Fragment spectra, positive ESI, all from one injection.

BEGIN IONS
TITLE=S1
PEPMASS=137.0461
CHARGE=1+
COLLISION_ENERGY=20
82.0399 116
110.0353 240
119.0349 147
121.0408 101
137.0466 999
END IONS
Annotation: Ion C5H5N4O+, likely [M+H]+ of C5H4N4O; structure open. Eluted at 7.6 min.
Possible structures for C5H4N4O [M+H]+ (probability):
- Hypoxanthine, Oc1ncnc2nc[nH]c12 32%
- 3,4-dihydroimidazo[4,5-b]pyrazin-5-one, O=c1cnc2nc[nH]c2[nH]1 8%
- Allopurinol, Oc1ncnc2n[nH]cc12 6%
- something else 54%
Peaks:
- 82.0399 = C3H4N3+ (loss of C2HNO)
- 110.0353 = C4H4N3O+ (loss of HCN)
- 119.0349 = C5H3N4+ (loss of H2O)
- 137.0466 = C5H5N4O+ (precursor)

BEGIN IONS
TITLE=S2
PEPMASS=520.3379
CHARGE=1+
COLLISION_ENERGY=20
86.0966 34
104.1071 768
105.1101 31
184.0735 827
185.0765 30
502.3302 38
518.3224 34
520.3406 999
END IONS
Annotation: Lipid: LPC 18:2 (C26H50NO7P, [M+H]+). The chain is known only by its carbons and double bonds. Eluted at 7.5 min.
Peaks:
- 86.0966 = C5H12N+
- 104.1071 = C5H14NO+
- 184.0735 = C5H15NO4P+
- 502.3302 = C26H49NO6P+ (loss of H2O)
- 520.3406 = C26H51NO7P+ (precursor)

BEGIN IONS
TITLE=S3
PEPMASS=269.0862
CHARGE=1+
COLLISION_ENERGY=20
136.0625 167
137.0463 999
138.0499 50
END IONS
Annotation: Best structure, with high confidence: Inosine, O=c1nc[nH]c2c1ncn2C1OC(CO)C(O)C1O (C10H12N4O5, [M+H]+). Eluted at 7.6 min.
Possible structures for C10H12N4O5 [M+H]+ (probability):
- Inosine, O=c1nc[nH]c2c1ncn2C1OC(CO)C(O)C1O 91%
- something else 9%
Peaks:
- 136.0625 = C4H10NO4+
- 137.0463 = C5H5N4O+ (piece *n1cnc2c(=O)nc[nH]c21)

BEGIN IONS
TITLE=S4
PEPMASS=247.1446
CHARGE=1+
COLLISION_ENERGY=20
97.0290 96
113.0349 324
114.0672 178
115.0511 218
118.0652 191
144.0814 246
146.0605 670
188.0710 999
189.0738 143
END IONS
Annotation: Ion formula C14H19N2O2+; adduct and structure open. Eluted at 7.1 min.
Peaks:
- 97.0290 = C5H5O2+
- 113.0349 = C4H5N2O2+
- 115.0511 = C4H7N2O2+
- 118.0652 = C8H8N+
- 144.0814 = C10H10N+
- 146.0605 = C9H8NO+
- 188.0710 = C11H10NO2+ (loss of C3H9N)

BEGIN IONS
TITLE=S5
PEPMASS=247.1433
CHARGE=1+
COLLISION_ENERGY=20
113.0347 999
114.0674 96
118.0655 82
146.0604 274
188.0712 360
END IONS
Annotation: Ion formula C14H19N2O2+; adduct and structure open. Eluted at 7.0 min.
Peaks:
- 113.0347 = C4H5N2O2+
- 118.0655 = C8H8N+
- 146.0604 = C9H8NO+
- 188.0712 = C11H10NO2+ (loss of C3H9N)

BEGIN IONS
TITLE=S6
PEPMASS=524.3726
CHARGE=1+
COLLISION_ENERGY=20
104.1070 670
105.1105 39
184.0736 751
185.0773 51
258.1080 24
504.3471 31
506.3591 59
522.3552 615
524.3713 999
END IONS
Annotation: Fragments are those of a lysophosphatidylcholine. Mass fits LPC 18:0, C26H54NO7P, as [M+H]+. Eluted at 7.3 min.
Peaks:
- 104.1070 = C5H14NO+
- 184.0736 = C5H15NO4P+
- 506.3591 = C26H53NO6P+ (loss of H2O)
- 524.3713 = C26H55NO7P+ (precursor)

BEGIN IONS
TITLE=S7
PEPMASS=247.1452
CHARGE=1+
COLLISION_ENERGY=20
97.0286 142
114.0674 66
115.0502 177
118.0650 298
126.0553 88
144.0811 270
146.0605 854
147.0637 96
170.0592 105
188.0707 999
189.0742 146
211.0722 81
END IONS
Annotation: Ion formula C14H19N2O2+; adduct and structure open. Class: Carboxylic acids and derivatives. Eluted at 7.2 min.
Peaks:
- 97.0286 = C5H5O2+
- 115.0502 = C4H7N2O2+
- 118.0650 = C8H8N+
- 126.0553 = C6H8NO2+
- 144.0811 = C10H10N+
- 146.0605 = C9H8NO+
- 170.0592 = C11H8NO+ (loss of C3H11NO)
- 188.0707 = C11H10NO2+ (loss of C3H9N)

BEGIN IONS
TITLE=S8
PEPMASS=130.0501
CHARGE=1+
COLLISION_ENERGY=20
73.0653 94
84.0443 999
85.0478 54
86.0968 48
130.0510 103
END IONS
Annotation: Ion formula C5H8NO3+; adduct and structure open. Class: Carboxylic acids and derivatives. Eluted at 7.5 min.
Possible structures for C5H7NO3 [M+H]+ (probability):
- Pyroglutamic acid, O=C1CCC(C(=O)O)N1 26%
- 4-Oxoproline, O=C1CNC(C(=O)O)C1 7%
- 3,4-dihydro-2H-1,4-oxazine-3-carboxylic acid, O=C(O)C1COC=CN1 6%
- something else 61%
Peaks:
- 84.0443 = C4H6NO+ (loss of CH2O2)
- 130.0510 = C5H8NO3+ (precursor)

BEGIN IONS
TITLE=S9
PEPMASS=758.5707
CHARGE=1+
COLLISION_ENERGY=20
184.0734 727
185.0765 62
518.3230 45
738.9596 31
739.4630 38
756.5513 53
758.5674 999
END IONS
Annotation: phosphatidylcholine; PC 34:2; C42H80NO8P; [M+H]+. Eluted at 7.0 min.
Peaks:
- 184.0734 = C5H15NO4P+
- 518.3230 = C26H49NO7P+
- 758.5674 = C42H81NO8P+ (precursor)

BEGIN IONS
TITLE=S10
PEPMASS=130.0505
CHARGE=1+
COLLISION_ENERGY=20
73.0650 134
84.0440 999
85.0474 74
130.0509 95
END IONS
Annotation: Ion formula C5H8NO3+; adduct and structure open. Class: Carboxylic acids and derivatives. Eluted at 7.4 min.
Possible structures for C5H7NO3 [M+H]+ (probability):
- Pyroglutamic acid, O=C1CCC(C(=O)O)N1 26%
- 4-Oxoproline, O=C1CNC(C(=O)O)C1 7%
- 3,4-dihydro-2H-1,4-oxazine-3-carboxylic acid, O=C(O)C1COC=CN1 6%
- something else 61%
Peaks:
- 84.0440 = C4H6NO+ (loss of CH2O2)
- 130.0509 = C5H8NO3+ (precursor)

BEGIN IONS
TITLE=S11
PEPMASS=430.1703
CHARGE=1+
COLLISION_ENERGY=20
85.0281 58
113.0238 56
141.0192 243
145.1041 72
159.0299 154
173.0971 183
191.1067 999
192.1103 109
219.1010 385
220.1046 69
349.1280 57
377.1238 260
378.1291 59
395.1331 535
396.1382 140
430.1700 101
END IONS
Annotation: Ion C19H28NO10+, likely [M+NH4]+ of C19H24O10; structure open. Eluted at 7.4 min.
Possible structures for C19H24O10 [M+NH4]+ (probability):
- CC(Cc1ccc(C(C)C(=O)OC2OC(C(=O)O)C(O)C(O)C2O)cc1)C(=O)O 16%
- something else 84%
Peaks:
- 85.0281 = C4H5O2+
- 113.0238 = C5H5O3+
- 141.0192 = C6H5O4+
- 159.0299 = C6H7O5+
- 173.0971 = C12H13O+
- 191.1067 = C12H15O2+
- 219.1010 = C13H15O3+
- 349.1280 = C18H21O7+ (loss of CH7NO3)
- 377.1238 = C19H21O8+ (loss of 2 H2O + NH3)
- 395.1331 = C19H23O9+ (loss of H2O + NH3)
- 430.1700 = C19H28NO10+ (precursor)

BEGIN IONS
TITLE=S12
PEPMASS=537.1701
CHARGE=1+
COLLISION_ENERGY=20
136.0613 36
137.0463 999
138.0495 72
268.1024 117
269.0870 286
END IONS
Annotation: Ion formula C20H25N8O10+; adduct and structure open. Class: Purine nucleosides. Eluted at 7.6 min.
Possible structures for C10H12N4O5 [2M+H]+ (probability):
- Inosine, O=c1nc[nH]c2c1ncn2C1OC(CO)C(O)C1O 30%
- something else 70%

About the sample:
Source: Homo sapiens
MS platform: Bruker Impact II QqTOF
Preparation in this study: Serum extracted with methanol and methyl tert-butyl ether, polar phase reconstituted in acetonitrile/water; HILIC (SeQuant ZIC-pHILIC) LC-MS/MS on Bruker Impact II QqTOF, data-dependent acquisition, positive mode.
This injection: method: HILIC; SeQuant ZIC-pHILIC Column; Bruker Impact II QqTOF; clinical group: compensated NAFLD-related cirrhosis; material: serum; chromatography: HILIC; SeQuant ZIC-pHILIC Column
Dataset: Cirrhosis-related metabolomics study
